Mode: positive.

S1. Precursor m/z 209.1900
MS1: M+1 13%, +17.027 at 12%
95.0855/3.7(C7H11+ loss of C7H14O)  109.1012/1.4(C8H13+ loss of C6H12O)  125.0960/3.0(C8H13O+ loss of C6H12)  135.1168/2.0(C10H15+ loss of C4H10O)
153.1273/5.6(C10H17O+ loss of C4H8)  167.1426/1.0(C11H19O+ loss of C3H6)  191.1795/1.9(C14H23+ loss of H2O)  202.0668/1.2
203.0838/1.1  209.1900/100.0(C14H25O+ precursor)
Call: The ion is C14H25O+. (p = 1.00). Retention 2.3 min. CE 21.

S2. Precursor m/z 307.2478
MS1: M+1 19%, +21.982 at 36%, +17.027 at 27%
56.0197/7.4  57.0700/8.7(C4H9+)  59.0492/100.0(C3H7O+)  80.9478/37.3
115.1117/24.7(C7H15O+ loss of C9H20O4)  117.0911/11.9(C6H13O2+ loss of C10H22O3)  161.8534/7.2  173.1538/29.3(C10H21O2+ loss of C6H14O3)
292.9990/14.6  307.2483/64.3(C16H35O5+ precursor)
Call: Likely formula C16H34O5 ([M+H]+, ion C16H35O5+). Likely class: Organooxygen compounds. (p = 0.96). Retention 2.4 min. CE 21.
Ranked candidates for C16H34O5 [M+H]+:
3-[3-[3-(3-butoxypropoxy)propoxy]propoxy]propan-1-ol, CCCCOCCCOCCCOCCCOCCCO: 0.34
CCCCOCC(C)OCC(C)OCC(C)OCC(C)O: 0.25
2-[2-[2-(2-butoxypropoxy)propoxy]propoxy]propan-1-ol, CCCCOC(C)COC(C)COC(C)COC(C)CO: 0.06
not listed: 0.35

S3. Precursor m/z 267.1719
85.1023/6.7  96.9749/6.4  98.9842/100.0(H4O4P+ loss of C12H24)  155.0469/28.6(C4H12O4P+ loss of C8H16)
211.1094/38.4(C8H20O4P+ loss of C4H8)  218.0573/7.2  220.1998/6.9  262.7836/6.9
267.1728/43.3(C12H28O4P+ precursor)
Call: [M+H]+ of C12H27O4P: Tributyl phosphate, CCCCOP(=O)(OCCCC)OCCCC. Likely class: Organic phosphoric acids and derivatives. (p = 0.90). Retention 3.2 min. CE 21.
Ranked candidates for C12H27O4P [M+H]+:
Tributyl phosphate, CCCCOP(=O)(OCCCC)OCCCC: 0.90
not listed: 0.10

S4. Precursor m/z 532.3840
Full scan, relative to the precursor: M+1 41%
66.8875/8.3  89.0597/20.5  133.0859/17.4  157.8400/8.5
177.1122/11.0  277.2162/18.0(C18H29O2+)  307.9961/9.8  403.2332/10.6(C20H35O8+ loss of C8H19N)
515.3569/33.5(C28H51O8+ loss of NH3)  532.3851/100.0(C28H54NO8+ precursor)
Call: The ion is C28H54NO8+. Likely class: Benzene and substituted derivatives. (p = 0.99). Retention 3.6 min. CE 21.

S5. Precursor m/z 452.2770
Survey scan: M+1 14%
107.8534/14.9  154.1112/13.1  202.0774/100.0  203.0849/13.7(C16H11+)
239.0727/13.3  311.2577/76.3(C19H35O3+ loss of C2H8NO4P)  452.2751/21.6(C21H43NO7P+ precursor)
Call: lysophosphatidylethanolamine; LPE 16:1; C21H42NO7P; [M+H]+. Double-bond position and branching are not determined. Retention 3.7 min. CE 21.

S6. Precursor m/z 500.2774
75.0576/76.8  82.1055/74.2  102.1277/85.7(C6H16N+)  169.8962/85.4
221.2694/69.7  359.2584/79.3(C23H35O3+ loss of C2H8NO4P)  465.1694/100.0
Call: Fragments are those of a lysophosphatidylethanolamine. Mass fits LPE 20:5, C25H42NO7P, as [M+H]+. Retention 3.8 min. CE 21.

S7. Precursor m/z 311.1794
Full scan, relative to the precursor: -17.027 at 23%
78.8998/10.5  91.0543/40.2(C7H7+)  105.0699/100.0(C8H9+)  152.9480/10.3
203.0850/73.0(C16H11+ loss of C8H12)  205.1011/22.8(C16H13+ loss of C8H10)  219.1180/11.9  223.8989/10.1
233.1330/19.3(C18H17+ loss of C6H6)  311.1802/98.0(C24H23+ precursor)
Call: The ion is best explained as C24H23+. Retention 4.5 min. CE 21.

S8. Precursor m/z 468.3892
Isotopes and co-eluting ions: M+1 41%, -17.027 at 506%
89.0598/39.2  133.0860/28.6  193.9249/11.2  220.8432/11.8
283.1753/25.5(C12H27O7+ loss of C12H27N)  333.8532/13.7  451.3624/24.3(C24H51O7+ loss of NH3)  468.3891/100.0(C24H54NO7+ precursor)
Call: Likely formula C24H50O7 ([M+NH4]+, ion C24H54NO7+). Likely class: Organooxygen compounds. (p = 0.92). Retention 4.5 min. CE 21.
Ranked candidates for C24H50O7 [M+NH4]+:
Hexaethylene glycol monododecyl ether, CCCCCCCCCCCCOCCOCCOCCOCCOCCOCCO: 0.26
CCCCCCCCCCC(C)OCCOCCOCCOCCOCCOCCO (in silico): 0.04
CCCCCCCC(CCCC)OCCOCCOCCOCCOCCOCCO: 0.03
not listed: 0.67

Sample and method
Organism or sample type: Homo sapiens; human cytomegalovirus
Acquired on: Thermo Orbitrap Exploris 240
Preparation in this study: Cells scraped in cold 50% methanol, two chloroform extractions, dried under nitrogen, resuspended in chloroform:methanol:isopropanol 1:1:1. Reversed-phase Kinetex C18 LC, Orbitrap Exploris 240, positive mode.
Run details: strain: primary human foreskin fibroblasts (HFF); time: 72 hours post infection; material: cultured primary fibroblast cells; treatment: HCMV infection with vehicle (water); method: positive mode, reversed phase C18
Data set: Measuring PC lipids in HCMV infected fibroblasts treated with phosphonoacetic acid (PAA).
